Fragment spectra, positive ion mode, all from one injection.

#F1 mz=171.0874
171.0873 100 = precursor / 156.0639 49 = C5H8N4O2+• / 89.0708 10 = C3H9N2O+ (loss of C3H2N2O) / 72.0443 5 = C3H6NO+ (loss of C3H5N3O) / 155.0561 3 = C5H7N4O2+ (loss of CH4) / 111.0552 1 / 83.0854 1 / 83.0601 1
Which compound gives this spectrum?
Ion formula C6H11N4O2+; adduct and structure open. Eluted at 345 s.

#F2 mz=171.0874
171.0873 100 = precursor / 156.0639 45 = C5H8N4O2+• / 89.0708 10 = C3H9N2O+ (loss of C3H2N2O) / 72.0444 5 = C3H6NO+ (loss of C3H5N3O) / 155.0562 3 = C5H7N4O2+ (loss of CH4) / 111.0550 1 / 83.0855 1
What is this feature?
Ion formula C6H11N4O2+; adduct and structure open. Eluted at 351 s.

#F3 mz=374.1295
128.0453 100 = C4H6N3O2+ / 242.0883 98 = C8H12N5O4+ / 225.0614 87 = C8H9N4O4+ / 110.0347 16 = C4H4N3O+ / 260.0872 7 = C9H14N3O6+ / 87.0552 7 = C3H7N2O+ / 133.0606 6 = C4H9N2O3+ / 206.0554 5 = C9H8N3O3+ / 374.1306 5 = precursor / 320.0987 5 = C13H14N5O5+ (loss of 3 H2O) / 196.0826 4 = C7H10N5O2+ / 179.0564 4 / 303.0714 4 / 133.0498 3
Identity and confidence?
Ion C13H20N5O8+, likely [M+H]+ of C13H19N5O8; structure open. Likely class: Purine nucleosides. Eluted at 349 s.
Possible structures for C13H19N5O8 [M+H]+ (probability): NC(=O)CC(NC(=O)c1ncn(C2OC(CO)C(O)C2O)c1N)C(=O)O (in silico), p=0.20; Nc1c(C(=O)NC(=O)CC(N)C(=O)O)ncn1C1OC(CO)C(O)C1O (in silico), p=0.03; other, p=0.77

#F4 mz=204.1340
204.1341 100 = precursor / 158.1286 14 = C7H16N3O+ (loss of CH2O2) / 134.0810 14 = C5H12NO3+ (loss of C3H6N2) / 57.0449 4 = C2H5N2+ / 71.0603 4 = C3H7N2+ / 71.0491 3 = C4H7O+ / 173.0918 2 = C7H13N2O3+ (loss of CH5N) / 117.0544 2 = C5H9O3+ (loss of C3H9N3) / 126.0549 1 = C6H8NO2+ (loss of C2H10N2O) / 88.0756 1 = C4H10NO+
Which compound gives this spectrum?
Ion C8H18N3O3+, likely [M+H]+ of C8H17N3O3; structure open. Eluted at 353 s.
Possible structures for C8H17N3O3 [M+H]+ (probability): CN=C(NC)NCCCC(O)C(=O)O (in silico), p=0.22; other, p=0.78

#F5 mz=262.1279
262.1266 100 = precursor / 85.0283 33 = C4H5O2+ / 60.0810 12 = C3H10N+ / 218.1381 7 = C10H20NO4+ (loss of CO2) / 203.0556 5 = C8H11O6+ (loss of C3H9N) / 144.1011 5 = C7H14NO2+ / 216.0314 4 / 59.0732 2 / 103.0382 2 = C4H7O3+ / 136.0755 2 = C8H10NO+ / 216.1427 1 / 116.0526 1 / 229.0605 1 / 206.1963 1
Annotation?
CAR 4:1;O2, C11H19NO6, [M+H]+; acylcarnitine by its class-specific fragments. Only the carbons, unsaturation and extra oxygens of the chain are known. Eluted at 355 s.

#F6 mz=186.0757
126.0548 100 = C6H8NO2+ (loss of C2H4O2) / 186.0758 53 = precursor / 144.0654 28 = C6H10NO3+ (loss of C2H2O) / 168.0653 18 = C8H10NO3+ (loss of H2O) / 84.0443 18 = C4H6NO+ / 138.0550 16 = C7H8NO2+ (loss of CH4O2) / 140.0711 10 = C7H10NO2+ (loss of CH2O2) / 98.0597 10 = C5H8NO+ (loss of C3H4O3) / 114.0549 9 = C5H8NO2+ (loss of C3H4O2) / 60.0445 7 = C2H6NO+ / 127.0389 6 = C6H7O3+ (loss of C2H5NO) / 124.0396 6 = C6H6NO2+ (loss of C2H6O2) / 168.0487 5 / 97.0284 5 = C5H5O2+ (loss of C3H7NO2)
Best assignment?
Ion formula C8H12NO4+; adduct and structure open. Eluted at 348 s.

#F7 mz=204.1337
204.1340 100 = precursor / 134.0809 14 = C5H12NO3+ (loss of C3H6N2) / 158.1284 13 = C7H16N3O+ (loss of CH2O2) / 126.0548 8 = C6H8NO2+ (loss of C2H10N2O) / 60.0446 5 = C2H6NO+ / 138.0548 5 / 162.0760 4 / 144.0654 4 = C6H10NO3+ (loss of C2H8N2) / 71.0603 3 = C3H7N2+ / 57.0449 3 = C2H5N2+ / 84.0443 3 = C4H6NO+ / 71.0490 3 = C4H7O+ / 152.9868 1 / 162.0893 1
Best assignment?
Ion formula probably C8H18N3O3+. Eluted at 346 s.

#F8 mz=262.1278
262.1274 100 = precursor / 85.0283 35 = C4H5O2+ / 60.0810 12 = C3H10N+ / 218.1385 7 = C10H20NO4+ (loss of CO2) / 144.1021 5 = C7H14NO2+ / 203.0550 4 = C8H11O6+ (loss of C3H9N) / 59.0731 2 / 216.0314 2 / 103.0387 2 = C4H7O3+ / 136.0750 1 / 58.0653 1
Best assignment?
Level 3: CAR 4:1;O2 | C11H19NO6 | [M+H]+. Eluted at 348 s.

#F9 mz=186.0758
126.0549 100 = C6H8NO2+ (loss of C2H4O2) / 186.0758 47 = precursor / 144.0654 41 = C6H10NO3+ (loss of C2H2O) / 84.0444 21 = C4H6NO+ / 168.0654 18 = C8H10NO3+ (loss of H2O) / 138.0548 17 = C7H8NO2+ (loss of CH4O2) / 98.0601 10 = C5H8NO+ (loss of C3H4O3) / 124.0391 7 = C6H6NO2+ (loss of C2H6O2) / 114.0552 5 = C5H8NO2+ (loss of C3H4O2) / 140.0706 5 = C7H10NO2+ (loss of CH2O2) / 60.0444 5 = C2H6NO+ / 97.0286 4 = C5H5O2+ (loss of C3H7NO2) / 106.0656 4 = C7H8N+ (loss of CH4O4)
Which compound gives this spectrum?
Ion formula C8H12NO4+; adduct and structure open. Eluted at 354 s.

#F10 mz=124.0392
124.0392 100 = precursor / 96.0442 28 = C5H6NO+ (loss of CO) / 68.0495 11 = C4H6N+ (loss of C2O2) / 64.9273 9 / 53.0388 5 = C4H5+ (loss of C2HNO2) / 96.0808 5 / 112.0389 5 / 69.0335 5 = C4H5O+ (loss of C2HNO) / 117.1023 3 / 80.0498 3 = C5H6N+ (loss of CO2) / 80.0128 2 = C4H2NO+ (loss of C2H4O)
Identity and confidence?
Ion formula C6H6NO2+; adduct and structure open. Eluted at 343 s.
Possible structures for C6H7NO3 [M+H-H2O]+ (probability): 3-hydroxy-5-(hydroxymethyl)-1H-pyridin-2-one, O=c1[nH]cc(CO)cc1O, p=0.07; 2-hydroxy-1-methylpyrrole-3-carboxylic acid, Cn1ccc(C(=O)O)c1O, p=0.05; 1-(hydroxymethyl)pyrrole-2-carboxylic acid, O=C(O)c1cccn1CO, p=0.03; other, p=0.85

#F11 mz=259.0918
84.0443 100 = C4H6NO+ / 130.0498 52 = C5H8NO3+ / 241.0814 45 = C10H13N2O5+ (loss of H2O) / 148.0603 40 = C5H10NO4+ / 259.0921 17 = precursor / 195.0762 12 = C9H11N2O3+ (loss of CH2O2 + H2O) / 213.0868 10 = C9H13N2O4+ (loss of CH2O2) / 102.0550 6 = C4H8NO2+ / 167.0813 5 = C8H11N2O2+ (loss of C2H4O4) / 223.0706 3 / 129.0656 2
What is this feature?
Ion formula C10H15N2O6+; adduct and structure open. Likely class: Carboxylic acids and derivatives. Eluted at 349 s.

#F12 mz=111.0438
111.0439 100 = precursor / 83.0490 58 = C5H7O+ (loss of CO) / 55.0545 37 = C4H7+ (loss of C2O2) / 106.0039 31 / 55.0181 21 = C3H3O+ (loss of C3H4O) / 65.0387 14 = C5H5+ (loss of CH2O2) / 83.0601 14 / 69.0700 12 / 56.9650 10 / 101.0251 8 / 67.0541 8 = C5H7+ (loss of CO2) / 82.0523 8 / 87.9933 7
What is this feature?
Ion formula C6H7O2+; adduct and structure open. Eluted at 348 s.
Possible structures for C6H6O2 [M+H]+ (probability): Resorcinol, Oc1cccc(O)c1, p=0.33; Hydroquinone, Oc1ccc(O)cc1, p=0.05; other, p=0.62

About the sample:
Source: Homo sapiens
Run details: material: meconium; method: LC-MS/MS positive, data-dependent MS2 setting IE2
Dataset: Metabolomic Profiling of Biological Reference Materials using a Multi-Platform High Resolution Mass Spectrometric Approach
